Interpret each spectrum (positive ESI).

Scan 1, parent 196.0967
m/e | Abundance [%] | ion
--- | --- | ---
105.070 | 1.1 | 
113.964 | 2.7 | 
122.060 | 28.0 | C7H8NO+
136.075 | 0.6 | 
146.060 | 1.2 | C9H8NO+
149.962 | 1.1 | 
150.055 | 3.0 | C8H8NO2+
164.071 | 21.7 | C9H10NO2+
178.086 | 1.9 | C10H12NO2+
196.097 | 100.0 | precursor
What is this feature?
C10H14NO3+; most likely C10H13NO3 as [M+H]+. No structure assigned. Eluted at 269 s.
Ranked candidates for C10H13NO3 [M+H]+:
  methyl 3-(3-amino-4-hydroxyphenyl)propanoate, COC(=O)CCc1ccc(O)c(N)c1 (0.06)
  Venezueline G, COCc1ccc(O)c(NC(C)=O)c1 (0.04)
  something else (0.90)

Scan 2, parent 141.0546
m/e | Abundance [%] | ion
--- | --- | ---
81.034 | 100.0 | C5H5O+
85.065 | 4.3 | C5H9O+
109.028 | 58.3 | C6H5O2+
113.060 | 17.0 | C6H9O2+
141.055 | 32.9 | precursor
What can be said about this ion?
Ion formula C7H9O3+; adduct and structure open. Eluted at 269 s.

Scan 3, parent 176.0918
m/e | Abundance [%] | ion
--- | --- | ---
81.034 | 12.6 | C5H5O+
85.028 | 2.0 | 
98.060 | 2.0 | 
99.044 | 38.9 | C5H7O2+
103.039 | 6.9 | C4H7O3+
106.992 | 2.5 | 
109.028 | 14.5 | C6H5O2+
113.060 | 4.2 | C6H9O2+
115.039 | 3.5 | 
117.054 | 2.6 | 
125.003 | 5.1 | 
127.039 | 14.1 | C6H7O3+
141.055 | 100.0 | C7H9O3+
145.049 | 4.1 | C6H9O4+
158.060 | 6.9 | 
159.065 | 64.0 | C7H11O4+
Best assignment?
C7H14NO4+; most likely C7H10O4 as [M+NH4]+. No structure assigned. Eluted at 271 s.

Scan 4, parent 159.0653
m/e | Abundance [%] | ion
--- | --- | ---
75.044 | 2.0 | C3H7O2+
79.054 | 2.5 | 
81.034 | 94.9 | C5H5O+
85.028 | 4.9 | C4H5O2+
85.065 | 2.8 | C5H9O+
95.013 | 7.1 | C5H3O2+
99.044 | 71.1 | C5H7O2+
103.039 | 18.8 | 
109.028 | 61.4 | C6H5O2+
113.060 | 22.9 | C6H9O2+
115.039 | 8.9 | 
117.055 | 3.2 | 
127.039 | 47.9 | C6H7O3+
141.055 | 100.0 | C7H9O3+
145.049 | 26.3 | 
159.065 | 16.8 | precursor
Annotation?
Level 3: related to the [M+H]+ ion of 3-hydroxy-4-methoxy-2,3-dihydropyran-6-one, COC1=CC(=O)OCC1O, with +CH2 (+14.0157 Da). 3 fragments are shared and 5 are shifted. Likely C7H10O4, observed as [M+H]+. The link is tentative. Co-elutes with scan 3, which gives this ion as a fragment: possibly formed in the source. Eluted at 271 s.

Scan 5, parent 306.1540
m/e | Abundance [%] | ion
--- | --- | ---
83.049 | 3.8 | 
85.029 | 20.8 | C4H5O2+
88.039 | 25.0 | C3H6NO2+
97.028 | 6.8 | C5H5O2+
98.096 | 3.2 | 
99.044 | 18.8 | C5H7O2+
111.044 | 9.2 | C6H7O2+
112.112 | 7.9 | C7H14N+
113.060 | 12.2 | C6H9O2+
117.055 | 100.0 | C5H9O3+
125.023 | 49.4 | C6H5O3+
127.039 | 13.5 | C6H7O3+
128.107 | 6.1 | C7H14NO+
129.055 | 6.5 | C6H9O3+
131.070 | 26.3 | C6H11O3+
143.034 | 17.2 | C6H7O4+
144.102 | 23.8 | C7H14NO2+
145.050 | 4.0 | C6H9O4+
146.045 | 2.9 | 
156.102 | 3.2 | 
158.118 | 6.2 | C8H16NO2+
198.113 | 3.0 | 
211.116 | 11.2 | 
216.122 | 3.1 | 
228.143 | 9.4 | 
232.138 | 3.4 | 
242.102 | 7.2 | C11H16NO5+
243.086 | 12.1 | C11H15O6+
260.112 | 15.2 | C11H18NO6+
260.149 | 21.4 | C12H22NO5+
270.152 | 11.1 | 
271.081 | 3.7 | 
274.120 | 3.0 | 
274.147 | 3.6 | 
288.107 | 5.8 | 
306.155 | 6.4 | precursor
Identity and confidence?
Ion formula C13H24NO7+; adduct and structure open. Eluted at 272 s.

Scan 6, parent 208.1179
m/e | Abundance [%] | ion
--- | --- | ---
81.034 | 4.8 | C5H5O+
84.960 | 24.7 | 
99.044 | 24.9 | C5H7O2+
102.970 | 5.4 | 
103.039 | 3.7 | 
109.028 | 6.8 | C6H5O2+
113.060 | 3.6 | 
115.039 | 2.5 | 
125.986 | 5.0 | 
127.039 | 7.0 | C6H7O3+
141.055 | 83.2 | C7H9O3+
143.997 | 12.8 | 
149.060 | 2.1 | 
159.065 | 100.0 | C7H11O4+
164.070 | 2.7 | 
What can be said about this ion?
C8H18NO5+; most likely C8H14O5 as [M+NH4]+. No structure assigned. Eluted at 274 s.
Ranked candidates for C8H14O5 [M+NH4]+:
  COCC1OC(C(=O)OC)CC1O (0.05)
  dimethyl 2-(2-hydroxypropyl)propanedioate, COC(=O)C(CC(C)O)C(=O)OC (0.05)
  methyl (2S,4R,6R)-4-hydroxy-6-methoxyoxane-2-carboxylate, COC(=O)C1CC(O)CC(OC)O1 (0.03)
  something else (0.87)

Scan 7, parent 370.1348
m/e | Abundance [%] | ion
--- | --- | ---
83.049 | 7.7 | C5H7O+
85.029 | 2.1 | 
101.060 | 5.0 | C5H9O2+
111.044 | 45.2 | C6H7O2+
113.023 | 2.8 | 
125.060 | 10.5 | C7H9O2+
129.018 | 3.2 | 
129.055 | 62.9 | C6H9O3+
137.060 | 2.3 | 
143.070 | 100.0 | C7H11O3+
151.039 | 2.7 | 
157.013 | 15.9 | C6H5O5+
161.081 | 4.2 | C7H13O4+
165.055 | 6.1 | C9H9O3+
177.055 | 2.2 | 
183.065 | 4.7 | C9H11O4+
197.045 | 2.9 | 
197.081 | 5.6 | C10H13O4+
211.060 | 2.9 | 
213.076 | 2.5 | 
223.060 | 2.2 | 
225.039 | 2.3 | 
237.039 | 3.4 | 
239.055 | 4.7 | C11H11O6+
243.050 | 7.9 | C10H11O7+
257.066 | 5.8 | C11H13O7+
267.050 | 8.1 | C12H11O7+
269.065 | 2.6 | 
271.081 | 4.1 | C12H15O7+
281.065 | 23.1 | C13H13O7+
285.060 | 28.1 | C12H13O8+
299.076 | 30.4 | C13H15O8+
303.071 | 13.9 | C12H15O9+
317.087 | 25.4 | C13H17O9+
321.081 | 3.6 | 
335.097 | 4.8 | C13H19O10+
Annotation?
C13H24NO11+; most likely C13H20O11 as [M+NH4]+. No structure assigned. Eluted at 274 s.

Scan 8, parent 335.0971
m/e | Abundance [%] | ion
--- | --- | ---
83.049 | 14.9 | C5H7O+
93.034 | 2.3 | 
97.065 | 4.6 | C6H9O+
101.060 | 9.8 | C5H9O2+
111.008 | 2.7 | 
111.044 | 62.7 | C6H7O2+
113.023 | 2.9 | 
115.039 | 4.1 | C5H7O3+
123.044 | 3.3 | 
125.060 | 17.6 | C7H9O2+
129.018 | 2.5 | 
129.055 | 12.6 | C6H9O3+
137.060 | 4.5 | C8H9O2+
143.070 | 100.0 | C7H11O3+
151.039 | 4.6 | C8H7O3+
153.055 | 3.0 | 
157.013 | 7.9 | C6H5O5+
165.055 | 8.2 | C9H9O3+
177.054 | 2.3 | 
179.034 | 2.4 | 
183.066 | 2.1 | 
197.044 | 3.8 | 
197.081 | 6.7 | C10H13O4+
207.029 | 2.5 | 
211.060 | 3.1 | 
221.045 | 2.7 | 
225.039 | 2.4 | 
237.040 | 3.2 | 
239.055 | 4.4 | C11H11O6+
243.049 | 7.6 | C10H11O7+
257.065 | 3.0 | 
267.050 | 4.5 | C12H11O7+
281.065 | 20.2 | C13H13O7+
285.060 | 7.2 | C12H13O8+
299.076 | 6.9 | C13H15O8+
317.088 | 3.6 | 
Annotation?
Ion formula probably C13H19O10+. Eluted at 275 s.

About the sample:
Species: Serratia plymuthica
Acquired on: Q-Exactive
Preparation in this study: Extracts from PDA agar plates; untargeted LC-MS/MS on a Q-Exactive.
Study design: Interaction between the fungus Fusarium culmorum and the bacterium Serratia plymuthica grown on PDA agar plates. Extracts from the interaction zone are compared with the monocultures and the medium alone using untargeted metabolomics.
Treatment: monoculture
Medium: PDA agar
Dataset: Fusarium - Serratia Interaction
Keywords: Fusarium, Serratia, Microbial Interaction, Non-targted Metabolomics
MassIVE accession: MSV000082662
